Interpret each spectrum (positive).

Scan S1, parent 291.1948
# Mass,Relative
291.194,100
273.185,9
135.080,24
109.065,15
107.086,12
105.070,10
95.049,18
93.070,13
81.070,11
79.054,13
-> The ion is C18H27O3+. Confidence 1.00. Observed at 12.5 min.
Annotated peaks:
m/z 291.194 precursor
m/z 273.185 C18H25O2+ (loss of H2O)
m/z 135.080 C9H11O+ (loss of C9H16O2)
m/z 109.065 C7H9O+ (loss of C11H18O2)
m/z 107.086 C8H11+ (loss of C10H16O3)
m/z 105.070 C8H9+ (loss of C10H18O3)
m/z 95.049 C6H7O+ (loss of C12H20O2)
m/z 93.070 C7H9+ (loss of C11H18O3)
m/z 81.070 C6H9+
m/z 79.054 C6H7+

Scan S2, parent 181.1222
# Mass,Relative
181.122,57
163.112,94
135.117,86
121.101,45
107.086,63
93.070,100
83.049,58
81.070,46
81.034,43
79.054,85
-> The ion is C11H17O2+. May be an in-source fragment. Confidence 1.00. Observed at 12.5 min.
Annotated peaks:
m/z 181.122 precursor
m/z 163.112 C11H15O+ (loss of H2O)
m/z 135.117 C10H15+ (loss of CH2O2)
m/z 121.101 C9H13+ (loss of C2H4O2)
m/z 107.086 C8H11+ (loss of C3H6O2)
m/z 93.070 C7H9+ (loss of C4H8O2)
m/z 83.049 C5H7O+ (loss of C6H10O)
m/z 81.070 C6H9+ (loss of C5H8O2)
m/z 81.034 C5H5O+ (loss of C6H12O)
m/z 79.054 C6H7+ (loss of C5H10O2)

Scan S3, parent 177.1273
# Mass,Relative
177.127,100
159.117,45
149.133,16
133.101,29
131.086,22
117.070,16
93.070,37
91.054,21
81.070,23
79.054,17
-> The ion is C12H17O+. Confidence 1.00. Observed at 12.6 min.
Annotated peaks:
m/z 177.127 precursor
m/z 159.117 C12H15+ (loss of H2O)
m/z 149.133 C11H17+ (loss of CO)
m/z 133.101 C10H13+ (loss of C2H4O)
m/z 131.086 C10H11+ (loss of C2H6O)
m/z 117.070 C9H9+ (loss of C3H8O)
m/z 93.070 C7H9+ (loss of C5H8O)
m/z 91.054 C7H7+ (loss of C5H10O)
m/z 81.070 C6H9+ (loss of C6H8O)
m/z 79.054 C6H7+ (loss of C6H10O)

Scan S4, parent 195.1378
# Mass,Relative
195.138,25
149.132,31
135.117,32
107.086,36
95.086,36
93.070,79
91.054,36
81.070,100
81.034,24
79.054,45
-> The ion is C12H19O2+. May be an in-source fragment. Confidence 1.00. Observed at 12.6 min.
Annotated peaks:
m/z 195.138 precursor
m/z 149.132 C11H17+ (loss of CH2O2)
m/z 135.117 C10H15+ (loss of C2H4O2)
m/z 107.086 C8H11+ (loss of C4H8O2)
m/z 95.086 C7H11+ (loss of C5H8O2)
m/z 93.070 C7H9+ (loss of C5H10O2)
m/z 91.054 C7H7+ (loss of C5H12O2)
m/z 81.070 C6H9+ (loss of C6H10O2)
m/z 81.034 C5H5O+ (loss of C7H14O)
m/z 79.054 C6H7+ (loss of C6H12O2)

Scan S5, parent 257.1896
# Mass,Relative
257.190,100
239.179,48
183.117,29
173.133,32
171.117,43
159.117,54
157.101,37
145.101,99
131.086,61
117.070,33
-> The ion is C18H25O+. Confidence 1.00. Observed at 12.6 min.
Annotated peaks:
m/z 257.190 precursor
m/z 239.179 C18H23+ (loss of H2O)
m/z 183.117 C14H15+ (loss of C4H10O)
m/z 173.133 C13H17+ (loss of C5H8O)
m/z 171.117 C13H15+ (loss of C5H10O)
m/z 159.117 C12H15+ (loss of C6H10O)
m/z 157.101 C12H13+ (loss of C6H12O)
m/z 145.101 C11H13+ (loss of C7H12O)
m/z 131.086 C10H11+ (loss of C8H14O)
m/z 117.070 C9H9+ (loss of C9H16O)

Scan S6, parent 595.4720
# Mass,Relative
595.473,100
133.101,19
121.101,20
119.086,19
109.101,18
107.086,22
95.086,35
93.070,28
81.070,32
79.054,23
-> The ion is C39H63O4+. Likely class: Glycerolipids. Confidence 1.00. Observed at 12.6 min.
Annotated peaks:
m/z 595.473 precursor
m/z 133.101 C10H13+
m/z 121.101 C9H13+
m/z 119.086 C9H11+
m/z 109.101 C8H13+
m/z 107.086 C8H11+
m/z 95.086 C7H11+
m/z 93.070 C7H9+
m/z 81.070 C6H9+
m/z 79.054 C6H7+

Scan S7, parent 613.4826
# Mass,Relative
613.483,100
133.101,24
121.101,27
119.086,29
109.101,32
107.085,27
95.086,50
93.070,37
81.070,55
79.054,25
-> The ion is C39H65O5+. Likely class: Glycerolipids. Confidence 1.00. Observed at 12.6 min.
Annotated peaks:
m/z 613.483 precursor
m/z 133.101 C10H13+
m/z 121.101 C9H13+
m/z 119.086 C9H11+
m/z 109.101 C8H13+
m/z 107.085 C8H11+
m/z 95.086 C7H11+
m/z 93.070 C7H9+
m/z 81.070 C6H9+
m/z 79.054 C6H7+

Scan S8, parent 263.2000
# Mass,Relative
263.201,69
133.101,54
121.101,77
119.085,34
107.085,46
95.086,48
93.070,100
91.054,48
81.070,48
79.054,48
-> The ion is C17H27O2+. Confidence 1.00. Observed at 12.6 min.
Annotated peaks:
m/z 263.201 precursor
m/z 133.101 C10H13+ (loss of C7H14O2)
m/z 121.101 C9H13+ (loss of C8H14O2)
m/z 119.085 C9H11+ (loss of C8H16O2)
m/z 107.085 C8H11+ (loss of C9H16O2)
m/z 95.086 C7H11+ (loss of C10H16O2)
m/z 93.070 C7H9+ (loss of C10H18O2)
m/z 91.054 C7H7+ (loss of C10H20O2)
m/z 81.070 C6H9+ (loss of C11H18O2)
m/z 79.054 C6H7+ (loss of C11H20O2)

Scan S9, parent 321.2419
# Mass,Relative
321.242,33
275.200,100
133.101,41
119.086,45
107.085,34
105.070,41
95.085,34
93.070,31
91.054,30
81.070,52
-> The ion is C20H33O3+. Confidence 1.00. Observed at 12.6 min.
Annotated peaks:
m/z 321.242 precursor
m/z 275.200 C18H27O2+ (loss of C2H6O)
m/z 133.101 C10H13+ (loss of C10H20O3)
m/z 119.086 C9H11+
m/z 107.085 C8H11+
m/z 105.070 C8H9+
m/z 95.085 C7H11+
m/z 93.070 C7H9+
m/z 91.054 C7H7+
m/z 81.070 C6H9+

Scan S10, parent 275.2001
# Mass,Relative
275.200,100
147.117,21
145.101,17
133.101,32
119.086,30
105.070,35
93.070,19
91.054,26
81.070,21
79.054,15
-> The ion is C18H27O2+. Likely class: Fatty Acyls. May be an in-source fragment. Confidence 1.00. Observed at 12.7 min.
Annotated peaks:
m/z 275.200 precursor
m/z 147.117 C11H15+ (loss of C7H12O2)
m/z 145.101 C11H13+ (loss of C7H14O2)
m/z 133.101 C10H13+ (loss of C8H14O2)
m/z 119.086 C9H11+ (loss of C9H16O2)
m/z 105.070 C8H9+ (loss of C10H18O2)
m/z 93.070 C7H9+ (loss of C11H18O2)
m/z 91.054 C7H7+ (loss of C11H20O2)
m/z 81.070 C6H9+ (loss of C12H18O2)
m/z 79.054 C6H7+ (loss of C12H20O2)

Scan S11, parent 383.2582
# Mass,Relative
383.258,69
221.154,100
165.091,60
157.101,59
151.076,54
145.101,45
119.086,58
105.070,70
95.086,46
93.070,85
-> The ion is C25H35O3+. Confidence 1.00. Observed at 12.7 min.
Annotated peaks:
m/z 383.258 precursor
m/z 221.154 C14H21O2+ (loss of C11H14O)
m/z 165.091 C10H13O2+
m/z 157.101 C12H13+
m/z 151.076 C9H11O2+
m/z 145.101 C11H13+
m/z 119.086 C9H11+
m/z 105.070 C8H9+
m/z 95.086 C7H11+
m/z 93.070 C7H9+

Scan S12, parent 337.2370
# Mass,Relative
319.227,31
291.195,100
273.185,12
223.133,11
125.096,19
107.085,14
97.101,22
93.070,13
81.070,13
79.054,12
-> The ion is C20H33O4+. Confidence 0.99. Observed at 12.7 min.
Annotated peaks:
m/z 319.227 C20H31O3+ (loss of H2O)
m/z 291.195 C18H27O3+ (loss of C2H6O)
m/z 273.185 C18H25O2+ (loss of C2H8O2)
m/z 223.133 C13H19O3+ (loss of C7H14O)
m/z 125.096 C8H13O+
m/z 107.085 C8H11+
m/z 97.101 C7H13+
m/z 93.070 C7H9+
m/z 81.070 C6H9+
m/z 79.054 C6H7+

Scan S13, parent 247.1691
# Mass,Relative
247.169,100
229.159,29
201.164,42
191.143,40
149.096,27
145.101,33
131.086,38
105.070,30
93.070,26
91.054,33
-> The ion is C16H23O2+. Confidence 1.00. Observed at 12.7 min.
Annotated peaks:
m/z 247.169 precursor
m/z 229.159 C16H21O+ (loss of H2O)
m/z 201.164 C15H21+ (loss of CH2O2)
m/z 191.143 C13H19O+ (loss of C3H4O)
m/z 149.096 C10H13O+ (loss of C6H10O)
m/z 145.101 C11H13+ (loss of C5H10O2)
m/z 131.086 C10H11+ (loss of C6H12O2)
m/z 105.070 C8H9+ (loss of C8H14O2)
m/z 93.070 C7H9+ (loss of C9H14O2)
m/z 91.054 C7H7+ (loss of C9H16O2)

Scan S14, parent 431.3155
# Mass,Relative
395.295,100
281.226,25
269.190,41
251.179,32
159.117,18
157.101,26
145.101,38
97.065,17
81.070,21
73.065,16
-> The ion is C27H43O4+. Likely class: Steroids and steroid derivatives. Confidence 1.00. Observed at 12.7 min.
Annotated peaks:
m/z 395.295 C27H39O2+ (loss of 2 H2O)
m/z 281.226 C21H29+ (loss of C6H14O4)
m/z 269.190 C19H25O+ (loss of C8H18O3)
m/z 159.117 C12H15+
m/z 157.101 C12H13+
m/z 145.101 C11H13+
m/z 97.065 C6H9O+
m/z 81.070 C6H9+
m/z 73.065 C4H9O+

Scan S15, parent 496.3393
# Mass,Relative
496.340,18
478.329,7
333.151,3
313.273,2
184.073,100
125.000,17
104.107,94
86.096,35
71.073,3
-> Lipid: LPC 16:0 (C24H50NO7P, [M+H]+). Branching and the place of the chain on the backbone are not determined. Observed at 12.8 min.
Annotated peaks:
m/z 496.340 precursor
m/z 478.329 C24H49NO6P+ (loss of H2O)
m/z 184.073 C5H15NO4P+
m/z 125.000 C2H6O4P+
m/z 104.107 C5H14NO+
m/z 86.096 C5H12N+

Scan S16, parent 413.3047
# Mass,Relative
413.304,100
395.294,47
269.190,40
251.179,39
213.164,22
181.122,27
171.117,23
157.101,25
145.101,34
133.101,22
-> The ion is C27H41O3+. Confidence 1.00. Observed at 12.8 min.
Annotated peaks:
m/z 413.304 precursor
m/z 395.294 C27H39O2+ (loss of H2O)
m/z 269.190 C19H25O+ (loss of C8H16O2)
m/z 251.179 C19H23+ (loss of C8H18O3)
m/z 213.164 C16H21+
m/z 181.122 C11H17O2+
m/z 171.117 C13H15+
m/z 157.101 C12H13+
m/z 145.101 C11H13+
m/z 133.101 C10H13+

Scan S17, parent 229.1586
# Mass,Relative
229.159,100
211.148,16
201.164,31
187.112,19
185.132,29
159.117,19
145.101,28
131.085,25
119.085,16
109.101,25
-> The ion is C16H21O+. Confidence 1.00. Co-elutes with S13, which gives this ion as a fragment: possibly formed in the source. Observed at 12.8 min.
Annotated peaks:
m/z 229.159 precursor
m/z 211.148 C16H19+ (loss of H2O)
m/z 201.164 C15H21+ (loss of CO)
m/z 187.112 C13H15O+ (loss of C3H6)
m/z 185.132 C14H17+ (loss of C2H4O)
m/z 159.117 C12H15+ (loss of C4H6O)
m/z 145.101 C11H13+ (loss of C5H8O)
m/z 131.085 C10H11+ (loss of C6H10O)
m/z 119.085 C9H11+ (loss of C7H10O)
m/z 109.101 C8H13+ (loss of C8H8O)

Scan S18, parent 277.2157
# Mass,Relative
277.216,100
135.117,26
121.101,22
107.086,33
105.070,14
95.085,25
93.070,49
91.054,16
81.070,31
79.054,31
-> The ion is C18H29O2+. Confidence 1.00. Observed at 12.8 min.
Annotated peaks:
m/z 277.216 precursor
m/z 135.117 C10H15+ (loss of C8H14O2)
m/z 121.101 C9H13+ (loss of C9H16O2)
m/z 107.086 C8H11+ (loss of C10H18O2)
m/z 105.070 C8H9+ (loss of C10H20O2)
m/z 95.085 C7H11+ (loss of C11H18O2)
m/z 93.070 C7H9+ (loss of C11H20O2)
m/z 91.054 C7H7+ (loss of C11H22O2)
m/z 81.070 C6H9+ (loss of C12H20O2)
m/z 79.054 C6H7+ (loss of C12H22O2)

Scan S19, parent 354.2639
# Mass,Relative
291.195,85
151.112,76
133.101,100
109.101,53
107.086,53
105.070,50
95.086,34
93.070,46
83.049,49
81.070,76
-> The ion is C20H36NO4+. Likely class: Fatty Acyls. Confidence 1.00. Observed at 12.8 min.
Annotated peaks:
m/z 291.195 C18H27O3+ (loss of C2H9NO)
m/z 151.112 C10H15O+
m/z 133.101 C10H13+
m/z 109.101 C8H13+
m/z 107.086 C8H11+
m/z 105.070 C8H9+
m/z 95.086 C7H11+
m/z 93.070 C7H9+
m/z 83.049 C5H7O+
m/z 81.070 C6H9+

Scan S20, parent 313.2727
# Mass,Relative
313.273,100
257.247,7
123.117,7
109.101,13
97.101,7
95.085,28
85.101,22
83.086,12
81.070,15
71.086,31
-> The ion is C19H37O3+. Likely class: Glycerolipids. Confidence 1.00. Observed at 12.8 min.
Annotated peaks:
m/z 313.273 precursor
m/z 257.247 C16H33O2+ (loss of C3H4O)
m/z 123.117 C9H15+ (loss of C10H22O3)
m/z 109.101 C8H13+
m/z 97.101 C7H13+
m/z 95.085 C7H11+
m/z 85.101 C6H13+
m/z 83.086 C6H11+
m/z 81.070 C6H9+
m/z 71.086 C5H11+

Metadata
Sample origin: Solanum lycopersicum
MS platform: Q Exactive
This injection: material: Leaves; method: Scherzo column, positive ESI, Q Exactive; extract: methanol-water (1:1)
Title: Tomato Endophyte Positive Mode
Accession: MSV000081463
